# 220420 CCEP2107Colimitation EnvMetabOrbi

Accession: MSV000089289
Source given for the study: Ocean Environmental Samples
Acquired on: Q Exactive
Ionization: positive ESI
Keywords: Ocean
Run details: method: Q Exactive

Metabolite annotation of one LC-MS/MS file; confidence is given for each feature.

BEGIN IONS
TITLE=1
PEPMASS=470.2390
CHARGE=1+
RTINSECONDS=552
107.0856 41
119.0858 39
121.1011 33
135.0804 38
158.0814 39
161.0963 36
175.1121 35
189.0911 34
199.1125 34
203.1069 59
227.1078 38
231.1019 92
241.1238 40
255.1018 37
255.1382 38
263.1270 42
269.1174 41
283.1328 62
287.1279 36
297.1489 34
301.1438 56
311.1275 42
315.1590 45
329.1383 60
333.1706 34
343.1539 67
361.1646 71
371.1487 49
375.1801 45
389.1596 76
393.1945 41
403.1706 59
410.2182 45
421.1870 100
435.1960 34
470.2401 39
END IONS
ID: Ion formula C23H36NO9+; adduct and structure open. Confidence 0.99.
Peak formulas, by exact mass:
- 470.2401: C23H36NO9+ precursor
- 421.1870: C22H29O8+ (loss of CH7NO)
- 410.2182: C21H32NO7+ (loss of C2H4O2)
- 389.1596: C21H25O7+ (loss of C2H11NO2)
- 375.1801: C21H27O6+ (loss of C2H9NO3)
- 371.1487: C21H23O6+ (loss of C2H13NO3)
- 361.1646: C20H25O6+ (loss of C3H11NO3)
- 343.1539: C20H23O5+ (loss of C3H13NO4)
- 333.1706: C19H25O5+ (loss of C4H11NO4)
- 255.1382: C17H19O2+
- 255.1018: C16H15O3+
- 231.1019: C14H15O3+
- 227.1078: C15H15O2+
- 203.1069: C13H15O2+
- 199.1125: C14H15O+
- 189.0911: C12H13O2+
- 175.1121: C12H15O+
- 161.0963: C11H13O+
- 158.0814: C7H12NO3+
- 135.0804: C9H11O+
- 121.1011: C9H13+
- 119.0858: C9H11+
- 107.0856: C8H11+

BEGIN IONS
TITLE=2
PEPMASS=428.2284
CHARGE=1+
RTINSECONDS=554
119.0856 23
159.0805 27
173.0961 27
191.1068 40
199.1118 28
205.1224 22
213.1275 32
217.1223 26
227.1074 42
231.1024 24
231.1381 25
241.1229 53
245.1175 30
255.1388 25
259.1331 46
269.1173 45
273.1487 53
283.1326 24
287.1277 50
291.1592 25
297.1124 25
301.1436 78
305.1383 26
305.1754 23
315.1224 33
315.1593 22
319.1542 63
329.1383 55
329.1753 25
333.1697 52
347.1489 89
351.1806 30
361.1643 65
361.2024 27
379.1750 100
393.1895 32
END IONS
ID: Likely formula C21H30O8 ([M+NH4]+, ion C21H34NO8+). Confidence 0.96.
Peak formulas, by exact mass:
- 379.1750: C20H27O7+ (loss of CH7NO)
- 361.1643: C20H25O6+ (loss of CH9NO2)
- 351.1806: C19H27O6+ (loss of C2H7NO2)
- 347.1489: C19H23O6+ (loss of C2H11NO2)
- 333.1697: C19H25O5+ (loss of C2H9NO3)
- 329.1753: C20H25O4+ (loss of CH9NO4)
- 329.1383: C19H21O5+ (loss of C2H13NO3)
- 319.1542: C18H23O5+ (loss of C3H11NO3)
- 315.1593: C19H23O4+ (loss of C2H11NO4)
- 315.1224: C18H19O5+ (loss of C3H15NO3)
- 305.1754: C18H25O4+ (loss of C3H9NO4)
- 301.1436: C18H21O4+ (loss of C3H13NO4)
- 297.1124: C18H17O4+ (loss of C3H17NO4)
- 291.1592: C17H23O4+ (loss of C4H11NO4)
- 283.1326: C18H19O3+ (loss of C3H15NO5)
- 231.1381: C15H19O2+ (loss of C6H15NO6)
- 231.1024: C14H15O3+ (loss of C7H19NO5)
- 227.1074: C15H15O2+
- 217.1223: C14H17O2+
- 213.1275: C15H17O+
- 205.1224: C13H17O2+
- 199.1118: C14H15O+
- 191.1068: C12H15O2+
- 173.0961: C12H13O+
- 159.0805: C11H11O+
- 119.0856: C9H11+

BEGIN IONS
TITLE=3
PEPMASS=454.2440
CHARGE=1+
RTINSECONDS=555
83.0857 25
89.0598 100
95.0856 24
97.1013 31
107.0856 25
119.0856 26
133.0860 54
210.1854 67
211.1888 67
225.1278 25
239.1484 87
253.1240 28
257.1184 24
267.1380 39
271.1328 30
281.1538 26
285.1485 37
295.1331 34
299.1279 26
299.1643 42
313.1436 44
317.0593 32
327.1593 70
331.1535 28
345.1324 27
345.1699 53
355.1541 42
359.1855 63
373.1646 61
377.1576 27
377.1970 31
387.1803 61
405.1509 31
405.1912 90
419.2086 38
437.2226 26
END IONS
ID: Ion formula C23H36NO8+; adduct and structure open. Confidence 1.00.
Peak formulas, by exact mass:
- 405.1912: C22H29O7+ (loss of CH7NO)
- 387.1803: C22H27O6+ (loss of CH9NO2)
- 377.1970: C21H29O6+ (loss of C2H7NO2)
- 373.1646: C21H25O6+ (loss of C2H11NO2)
- 359.1855: C21H27O5+ (loss of C2H9NO3)
- 355.1541: C21H23O5+ (loss of C2H13NO3)
- 345.1699: C20H25O5+ (loss of C3H11NO3)
- 327.1593: C20H23O4+ (loss of C3H13NO4)
- 239.1484: C10H23O6+
- 225.1278: C16H17O+
- 210.1854: C13H24NO+
- 133.0860: C6H13O3+
- 119.0856: C9H11+
- 107.0856: C8H11+
- 97.1013: C7H13+
- 95.0856: C7H11+
- 89.0598: C4H9O2+
- 83.0857: C6H11+

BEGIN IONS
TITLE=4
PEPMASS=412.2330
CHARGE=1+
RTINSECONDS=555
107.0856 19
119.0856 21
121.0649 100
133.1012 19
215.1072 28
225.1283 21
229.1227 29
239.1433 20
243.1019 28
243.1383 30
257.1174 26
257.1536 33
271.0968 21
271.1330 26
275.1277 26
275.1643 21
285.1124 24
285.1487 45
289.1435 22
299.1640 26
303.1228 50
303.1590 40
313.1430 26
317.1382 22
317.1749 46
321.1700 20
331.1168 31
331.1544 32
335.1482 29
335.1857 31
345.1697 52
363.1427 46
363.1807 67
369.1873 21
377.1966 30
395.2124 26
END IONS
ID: Likely formula C21H30O7 ([M+NH4]+, ion C21H34NO7+). Confidence 0.96.
Peak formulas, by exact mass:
- 377.1966: C21H29O6+ (loss of H2O + NH3)
- 363.1807: C20H27O6+ (loss of CH7NO)
- 345.1697: C20H25O5+ (loss of CH9NO2)
- 335.1857: C19H27O5+ (loss of C2H7NO2)
- 335.1482: C18H23O6+ (loss of C3H11NO)
- 331.1544: C19H23O5+ (loss of C2H11NO2)
- 321.1700: C18H25O5+ (loss of C3H9NO2)
- 317.1749: C19H25O4+ (loss of C2H9NO3)
- 317.1382: C18H21O5+ (loss of C3H13NO2)
- 313.1430: C19H21O4+ (loss of C2H13NO3)
- 303.1590: C18H23O4+ (loss of C3H11NO3)
- 299.1640: C19H23O3+ (loss of C2H11NO4)
- 285.1487: C18H21O3+ (loss of C3H13NO4)
- 275.1643: C17H23O3+ (loss of C4H11NO4)
- 225.1283: C16H17O+ (loss of C5H17NO6)
- 215.1072: C14H15O2+ (loss of C7H19NO5)
- 133.1012: C10H13+
- 121.0649: C8H9O+
- 119.0856: C9H11+
- 107.0856: C8H11+

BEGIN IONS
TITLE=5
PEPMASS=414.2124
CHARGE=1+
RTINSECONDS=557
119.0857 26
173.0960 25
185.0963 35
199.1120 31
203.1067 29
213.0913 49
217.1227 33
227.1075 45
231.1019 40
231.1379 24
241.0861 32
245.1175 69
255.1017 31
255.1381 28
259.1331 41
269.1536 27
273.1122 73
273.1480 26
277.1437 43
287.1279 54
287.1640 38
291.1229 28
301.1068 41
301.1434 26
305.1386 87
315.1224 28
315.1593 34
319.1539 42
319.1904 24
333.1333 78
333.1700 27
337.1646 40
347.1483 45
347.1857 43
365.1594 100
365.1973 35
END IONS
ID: Likely formula C20H28O8 ([M+NH4]+, ion C20H32NO8+). Confidence 0.99.
Peak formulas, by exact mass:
- 365.1594: C19H25O7+ (loss of CH7NO)
- 347.1483: C19H23O6+ (loss of CH9NO2)
- 337.1646: C18H25O6+ (loss of C2H7NO2)
- 333.1700: C19H25O5+ (loss of CH7NO3)
- 333.1333: C18H21O6+ (loss of C2H11NO2)
- 319.1904: C19H27O4+ (loss of CH5NO4)
- 319.1539: C18H23O5+ (loss of C2H9NO3)
- 315.1593: C19H23O4+ (loss of CH9NO4)
- 315.1224: C18H19O5+ (loss of C2H13NO3)
- 305.1386: C17H21O5+ (loss of C3H11NO3)
- 301.1434: C18H21O4+ (loss of C2H11NO4)
- 301.1068: C17H17O5+ (loss of C3H15NO3)
- 287.1640: C18H23O3+ (loss of C2H9NO5)
- 287.1279: C17H19O4+ (loss of C3H13NO4)
- 277.1437: C16H21O4+ (loss of C4H11NO4)
- 273.1480: C17H21O3+ (loss of C3H11NO5)
- 269.1536: C18H21O2+ (loss of C2H11NO6)
- 255.1381: C17H19O2+ (loss of C3H13NO6)
- 231.1379: C15H19O2+ (loss of C5H13NO6)
- 227.1075: C15H15O2+ (loss of C5H17NO6)
- 217.1227: C14H17O2+ (loss of C6H15NO6)
- 213.0913: C14H13O2+
- 203.1067: C13H15O2+
- 199.1120: C14H15O+
- 185.0963: C13H13O+
- 173.0960: C12H13O+
- 119.0857: C9H11+

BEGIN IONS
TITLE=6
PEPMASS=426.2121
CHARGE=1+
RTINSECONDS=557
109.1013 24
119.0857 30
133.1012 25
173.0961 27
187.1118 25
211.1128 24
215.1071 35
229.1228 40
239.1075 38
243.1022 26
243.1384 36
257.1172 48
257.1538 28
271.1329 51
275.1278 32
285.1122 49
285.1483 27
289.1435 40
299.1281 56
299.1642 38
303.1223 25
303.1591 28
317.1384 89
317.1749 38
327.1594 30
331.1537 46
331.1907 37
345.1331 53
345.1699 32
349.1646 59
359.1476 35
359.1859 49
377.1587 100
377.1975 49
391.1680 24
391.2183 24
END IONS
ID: Likely formula C21H28O8 ([M+NH4]+, ion C21H32NO8+). Confidence 0.98.
Peak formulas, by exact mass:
- 377.1587: C20H25O7+ (loss of CH7NO)
- 349.1646: C19H25O6+ (loss of C2H7NO2)
- 345.1699: C20H25O5+ (loss of CH7NO3)
- 345.1331: C19H21O6+ (loss of C2H11NO2)
- 331.1907: C20H27O4+ (loss of CH5NO4)
- 331.1537: C19H23O5+ (loss of C2H9NO3)
- 327.1594: C20H23O4+ (loss of CH9NO4)
- 317.1749: C19H25O4+ (loss of C2H7NO4)
- 317.1384: C18H21O5+ (loss of C3H11NO3)
- 303.1591: C18H23O4+ (loss of C3H9NO4)
- 299.1642: C19H23O3+ (loss of C2H9NO5)
- 299.1281: C18H19O4+ (loss of C3H13NO4)
- 289.1435: C17H21O4+ (loss of C4H11NO4)
- 285.1483: C18H21O3+ (loss of C3H11NO5)
- 275.1278: C16H19O4+ (loss of C5H13NO4)
- 257.1538: C17H21O2+ (loss of C4H11NO6)
- 243.1384: C16H19O2+ (loss of C5H13NO6)
- 229.1228: C15H17O2+ (loss of C6H15NO6)
- 215.1071: C14H15O2+
- 211.1128: C15H15O+
- 187.1118: C13H15O+
- 173.0961: C12H13O+
- 133.1012: C10H13+
- 119.0857: C9H11+
- 109.1013: C8H13+

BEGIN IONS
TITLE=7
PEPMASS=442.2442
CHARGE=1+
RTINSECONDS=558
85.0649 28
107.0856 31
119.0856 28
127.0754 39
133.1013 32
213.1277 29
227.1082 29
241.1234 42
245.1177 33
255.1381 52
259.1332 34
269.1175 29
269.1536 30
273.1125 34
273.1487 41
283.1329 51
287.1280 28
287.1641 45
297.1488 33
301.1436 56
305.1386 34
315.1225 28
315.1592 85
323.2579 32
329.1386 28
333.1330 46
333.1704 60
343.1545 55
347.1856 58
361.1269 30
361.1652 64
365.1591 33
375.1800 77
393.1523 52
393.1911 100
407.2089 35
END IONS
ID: Likely formula C22H32O8 ([M+NH4]+, ion C22H36NO8+). Confidence 0.95.
Peak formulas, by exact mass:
- 393.1911: C21H29O7+ (loss of CH7NO)
- 375.1800: C21H27O6+ (loss of CH9NO2)
- 365.1591: C19H25O7+ (loss of C3H11NO)
- 361.1652: C20H25O6+ (loss of C2H11NO2)
- 347.1856: C20H27O5+ (loss of C2H9NO3)
- 343.1545: C20H23O5+ (loss of C2H13NO3)
- 333.1704: C19H25O5+ (loss of C3H11NO3)
- 329.1386: C19H21O5+ (loss of C3H15NO3)
- 323.2579: C20H35O3+ (loss of C2HNO5)
- 315.1592: C19H23O4+ (loss of C3H13NO4)
- 297.1488: C19H21O3+ (loss of C3H15NO5)
- 241.1234: C16H17O2+
- 213.1277: C15H17O+
- 133.1013: C10H13+
- 127.0754: C7H11O2+
- 119.0856: C9H11+
- 107.0856: C8H11+
- 85.0649: C5H9O+

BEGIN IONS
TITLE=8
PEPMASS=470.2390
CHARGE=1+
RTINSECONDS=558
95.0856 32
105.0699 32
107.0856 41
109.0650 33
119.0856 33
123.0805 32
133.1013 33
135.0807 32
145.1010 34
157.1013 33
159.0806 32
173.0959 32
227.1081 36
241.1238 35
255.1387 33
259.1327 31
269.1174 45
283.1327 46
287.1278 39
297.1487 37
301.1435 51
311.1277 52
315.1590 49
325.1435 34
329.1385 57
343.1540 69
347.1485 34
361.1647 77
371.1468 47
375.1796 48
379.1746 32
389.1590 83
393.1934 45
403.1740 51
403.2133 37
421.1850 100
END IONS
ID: Likely formula C23H32O9 ([M+NH4]+, ion C23H36NO9+). Confidence 0.96.
Peak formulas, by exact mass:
- 421.1850: C22H29O8+ (loss of CH7NO)
- 389.1590: C21H25O7+ (loss of C2H11NO2)
- 379.1746: C20H27O7+ (loss of C3H9NO2)
- 375.1796: C21H27O6+ (loss of C2H9NO3)
- 361.1647: C20H25O6+ (loss of C3H11NO3)
- 343.1540: C20H23O5+ (loss of C3H13NO4)
- 325.1435: C20H21O4+ (loss of C3H15NO5)
- 259.1327: C16H19O3+
- 255.1387: C17H19O2+
- 173.0959: C12H13O+
- 159.0806: C11H11O+
- 157.1013: C12H13+
- 145.1010: C11H13+
- 135.0807: C9H11O+
- 133.1013: C10H13+
- 123.0805: C8H11O+
- 119.0856: C9H11+
- 109.0650: C7H9O+
- 107.0856: C8H11+
- 105.0699: C8H9+
- 95.0856: C7H11+

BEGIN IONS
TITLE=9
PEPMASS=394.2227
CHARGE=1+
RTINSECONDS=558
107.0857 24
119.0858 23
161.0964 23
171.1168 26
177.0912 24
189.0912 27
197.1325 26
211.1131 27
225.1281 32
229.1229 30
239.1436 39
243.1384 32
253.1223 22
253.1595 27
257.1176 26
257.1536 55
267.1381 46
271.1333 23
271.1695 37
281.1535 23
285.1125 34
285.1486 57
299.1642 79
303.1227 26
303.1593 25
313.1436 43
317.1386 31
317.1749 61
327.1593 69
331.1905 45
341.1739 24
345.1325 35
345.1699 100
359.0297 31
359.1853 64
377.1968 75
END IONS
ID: Likely formula C21H28O6 ([M+NH4]+, ion C21H32NO6+). Confidence 0.97.
Peak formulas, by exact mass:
- 377.1968: C21H29O6+ (loss of NH3)
- 359.1853: C21H27O5+ (loss of H2O + NH3)
- 345.1699: C20H25O5+ (loss of CH7NO)
- 331.1905: C20H27O4+ (loss of CH5NO2)
- 327.1593: C20H23O4+ (loss of CH9NO2)
- 317.1749: C19H25O4+ (loss of C2H7NO2)
- 317.1386: C18H21O5+ (loss of C3H11NO)
- 313.1436: C19H21O4+ (loss of C2H11NO2)
- 303.1593: C18H23O4+ (loss of C3H9NO2)
- 299.1642: C19H23O3+ (loss of C2H9NO3)
- 285.1486: C18H21O3+ (loss of C3H11NO3)
- 281.1535: C19H21O2+ (loss of C2H11NO4)
- 271.1695: C18H23O2+ (loss of C3H9NO4)
- 267.1381: C18H19O2+ (loss of C3H13NO4)
- 257.1536: C17H21O2+ (loss of C4H11NO4)
- 253.1595: C18H21O+ (loss of C3H11NO5)
- 243.1384: C16H19O2+ (loss of C5H13NO4)
- 229.1229: C15H17O2+ (loss of C6H15NO4)
- 197.1325: C15H17+ (loss of C6H15NO6)
- 189.0912: C12H13O2+
- 177.0912: C11H13O2+
- 171.1168: C13H15+
- 161.0964: C11H13O+
- 119.0858: C9H11+
- 107.0857: C8H11+

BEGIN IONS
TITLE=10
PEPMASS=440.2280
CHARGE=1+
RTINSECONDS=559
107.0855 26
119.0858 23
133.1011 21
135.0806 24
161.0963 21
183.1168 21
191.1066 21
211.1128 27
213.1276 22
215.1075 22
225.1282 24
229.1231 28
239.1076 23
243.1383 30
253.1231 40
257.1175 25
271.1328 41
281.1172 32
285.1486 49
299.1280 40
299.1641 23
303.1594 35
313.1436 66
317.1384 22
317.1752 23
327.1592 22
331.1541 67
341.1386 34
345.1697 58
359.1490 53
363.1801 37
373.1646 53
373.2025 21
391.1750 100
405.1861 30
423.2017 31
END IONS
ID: Likely formula C22H30O8 ([M+NH4]+, ion C22H34NO8+). Confidence 0.98.
Peak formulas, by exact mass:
- 423.2017: C22H31O8+ (loss of NH3)
- 391.1750: C21H27O7+ (loss of CH7NO)
- 373.1646: C21H25O6+ (loss of CH9NO2)
- 363.1801: C20H27O6+ (loss of C2H7NO2)
- 359.1490: C20H23O6+ (loss of C2H11NO2)
- 345.1697: C20H25O5+ (loss of C2H9NO3)
- 341.1386: C20H21O5+ (loss of C2H13NO3)
- 331.1541: C19H23O5+ (loss of C3H11NO3)
- 327.1592: C20H23O4+ (loss of C2H11NO4)
- 317.1752: C19H25O4+ (loss of C3H9NO4)
- 313.1436: C19H21O4+ (loss of C3H13NO4)
- 303.1594: C18H23O4+ (loss of C4H11NO4)
- 299.1641: C19H23O3+ (loss of C3H11NO5)
- 243.1383: C16H19O2+ (loss of C6H15NO6)
- 239.1076: C16H15O2+
- 229.1231: C15H17O2+
- 225.1282: C16H17O+
- 215.1075: C14H15O2+
- 213.1276: C15H17O+
- 211.1128: C15H15O+
- 191.1066: C12H15O2+
- 183.1168: C14H15+
- 161.0963: C11H13O+
- 135.0806: C9H11O+
- 133.1011: C10H13+
- 119.0858: C9H11+
- 107.0855: C8H11+

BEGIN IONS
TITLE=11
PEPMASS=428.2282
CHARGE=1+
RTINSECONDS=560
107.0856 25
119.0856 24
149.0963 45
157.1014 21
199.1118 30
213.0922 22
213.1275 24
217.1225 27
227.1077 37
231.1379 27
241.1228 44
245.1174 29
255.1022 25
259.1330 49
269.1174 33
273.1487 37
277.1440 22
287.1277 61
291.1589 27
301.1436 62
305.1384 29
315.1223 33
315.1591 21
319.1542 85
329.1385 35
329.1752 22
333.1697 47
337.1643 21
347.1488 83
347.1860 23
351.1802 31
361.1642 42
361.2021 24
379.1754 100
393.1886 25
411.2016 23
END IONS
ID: Likely formula C21H30O8 ([M+NH4]+, ion C21H34NO8+). Confidence 0.94.
Peak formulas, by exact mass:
- 411.2016: C21H31O8+ (loss of NH3)
- 379.1754: C20H27O7+ (loss of CH7NO)
- 361.1642: C20H25O6+ (loss of CH9NO2)
- 351.1802: C19H27O6+ (loss of C2H7NO2)
- 347.1860: C20H27O5+ (loss of CH7NO3)
- 347.1488: C19H23O6+ (loss of C2H11NO2)
- 337.1643: C18H25O6+ (loss of C3H9NO2)
- 333.1697: C19H25O5+ (loss of C2H9NO3)
- 329.1752: C20H25O4+ (loss of CH9NO4)
- 329.1385: C19H21O5+ (loss of C2H13NO3)
- 319.1542: C18H23O5+ (loss of C3H11NO3)
- 315.1591: C19H23O4+ (loss of C2H11NO4)
- 315.1223: C18H19O5+ (loss of C3H15NO3)
- 301.1436: C18H21O4+ (loss of C3H13NO4)
- 291.1589: C17H23O4+ (loss of C4H11NO4)
- 277.1440: C16H21O4+ (loss of C5H13NO4)
- 231.1379: C15H19O2+ (loss of C6H15NO6)
- 227.1077: C15H15O2+
- 217.1225: C14H17O2+
- 213.1275: C15H17O+
- 199.1118: C14H15O+
- 157.1014: C12H13+
- 149.0963: C10H13O+
- 119.0856: C9H11+
- 107.0856: C8H11+

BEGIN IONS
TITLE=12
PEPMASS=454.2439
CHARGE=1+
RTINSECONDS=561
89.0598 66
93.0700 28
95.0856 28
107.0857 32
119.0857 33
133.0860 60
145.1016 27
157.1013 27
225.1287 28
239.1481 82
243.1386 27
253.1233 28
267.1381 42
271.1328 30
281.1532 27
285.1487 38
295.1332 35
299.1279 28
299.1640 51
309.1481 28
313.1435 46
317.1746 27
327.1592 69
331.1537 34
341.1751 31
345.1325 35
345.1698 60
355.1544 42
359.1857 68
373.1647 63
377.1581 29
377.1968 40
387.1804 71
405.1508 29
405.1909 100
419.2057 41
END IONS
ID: Likely formula C23H32O8 ([M+NH4]+, ion C23H36NO8+). Confidence 0.98.
Peak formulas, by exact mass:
- 419.2057: C23H31O7+ (loss of H2O + NH3)
- 405.1909: C22H29O7+ (loss of CH7NO)
- 387.1804: C22H27O6+ (loss of CH9NO2)
- 377.1968: C21H29O6+ (loss of C2H7NO2)
- 373.1647: C21H25O6+ (loss of C2H11NO2)
- 359.1857: C21H27O5+ (loss of C2H9NO3)
- 355.1544: C21H23O5+ (loss of C2H13NO3)
- 345.1698: C20H25O5+ (loss of C3H11NO3)
- 341.1751: C21H25O4+ (loss of C2H11NO4)
- 327.1592: C20H23O4+ (loss of C3H13NO4)
- 317.1746: C19H25O4+ (loss of C4H11NO4)
- 309.1481: C20H21O3+ (loss of C3H15NO5)
- 243.1386: C16H19O2+
- 239.1481: C10H23O6+
- 157.1013: C12H13+
- 145.1016: C11H13+
- 133.0860: C6H13O3+
- 119.0857: C9H11+
- 107.0857: C8H11+
- 95.0856: C7H11+
- 93.0700: C7H9+
- 89.0598: C4H9O2+
